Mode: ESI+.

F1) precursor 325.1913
peakList = [(105.0707,32),(170.9606,37),(181.0763,35,"C12H9N2+"),(182.0842,839,"C12H10N2+•"),(183.0876,87),(195.0924,175,"C13H11N2+"),(196.0963,33),(209.1072,27),(307.1806,41,"C20H23N2O+"),(325.1912,1000,"C20H25N2O2+ (precursor)")]
ID: Ion formula C20H25N2O2+; adduct and structure open. Confidence 0.97. It comes off at 6.9 min.

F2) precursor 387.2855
peakList = [(96.0445,103,"C5H6NO+"),(109.1020,28),(144.1389,1000,"C8H18NO+"),(145.1421,64),(155.0821,23),(226.1445,51,"C12H20NO3+"),(307.2014,28),(308.2047,53),(351.2649,30),(353.2800,115)]
ID: Likely formula C20H38N2O5 ([M+H]+, ion C20H39N2O5+). Class: Carboxylic acids and derivatives. Confidence 0.93. It comes off at 6.9 min.

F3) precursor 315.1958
peakList = [(81.0713,130),(91.0548,315,"C7H7+"),(95.0499,1000,"C6H7O+"),(105.0683,161),(119.0865,197,"C9H11+"),(121.0660,161,"C8H9O+"),(131.0859,166,"C10H11+"),(133.1006,109),(145.1023,130,"C11H13+"),(151.0778,191)]
ID: Ion formula C20H27O3+; adduct and structure open. Confidence 1.00. It comes off at 7.0 min.

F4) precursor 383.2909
peakList = [(81.0705,210,"C6H9+"),(84.0810,179,"C5H10N+"),(96.0450,646,"C5H6NO+"),(102.0923,243,"C5H12NO+"),(109.1016,181,"C8H13+"),(123.1179,237,"C9H15+"),(155.0825,192,"C7H11N2O2+"),(209.1648,170,"C12H21N2O+"),(307.2023,411),(365.2806,1000,"C21H37N2O3+")]
ID: Ion formula C21H39N2O4+; adduct and structure open. Confidence 0.99. It comes off at 7.0 min.

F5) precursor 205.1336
peakList = [(84.0806,48,"C5H10N+"),(86.0968,237,"C5H12N+"),(105.0437,79),(112.0752,99),(132.0464,98),(146.0611,465,"C9H8NO+"),(178.9485,58),(188.1071,1000,"C12H14NO+"),(189.1096,55),(205.1343,103,"C12H17N2O+ (precursor)")]
ID: Ion formula C12H17N2O+; adduct and structure open. Confidence 0.98. It comes off at 6.9 min.
Candidates for C12H16N2O [M+H]+, with the chance of each: 2-(2-methylpropyl)-2,3-dihydro-1H-quinazolin-4-one, CC(C)CC1NC(=O)c2ccccc2N1 (0.43); not listed (0.57)

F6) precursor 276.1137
peakList = [(103.0550,61,"C8H7+"),(104.0497,31),(130.0314,22),(130.0656,917,"C9H8N+"),(131.0689,56),(147.0558,194,"C8H7N2O+"),(203.1181,425),(204.1211,24),(259.1801,35),(276.1132,1000,"C17H14N3O+ (precursor)")]
ID: Likely formula C17H13N3O ([M+H]+, ion C17H14N3O+). Confidence 0.96. It comes off at 6.9 min.

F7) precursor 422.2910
peakList = [(100.0760,186,"C5H10NO+"),(159.1175,114,"C12H15+"),(333.2218,344,"C24H29O+"),(351.2326,814,"C24H31O2+"),(352.2367,150),(368.2591,1000,"C24H34NO2+"),(369.2488,302),(386.2697,679,"C24H36NO3+"),(387.2700,173),(422.2912,199,"C24H40NO5+ (precursor)")]
ID: Likely formula C24H39NO5 ([M+H]+, ion C24H40NO5+). Class: Steroids and steroid derivatives. Confidence 0.92. It comes off at 6.9 min.

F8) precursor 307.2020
peakList = [(95.0134,29),(96.0449,1000,"C5H6NO+"),(97.0480,38),(109.1016,150,"C8H13+"),(135.1173,42,"C10H15+"),(153.1279,79,"C10H17O+"),(155.0820,220,"C7H11N2O2+")]
ID: Best ion formula, uncertain: C17H27N2O3+. Confidence 0.57. It comes off at 6.9 min.

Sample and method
Organism or sample type: Streptomyces sp. BRA-346
Acquired on: ESI-qQTOF Impact II
Sample: medium: A1 medium; treatment: ampicillin; dose: 100 ug/ml
Study: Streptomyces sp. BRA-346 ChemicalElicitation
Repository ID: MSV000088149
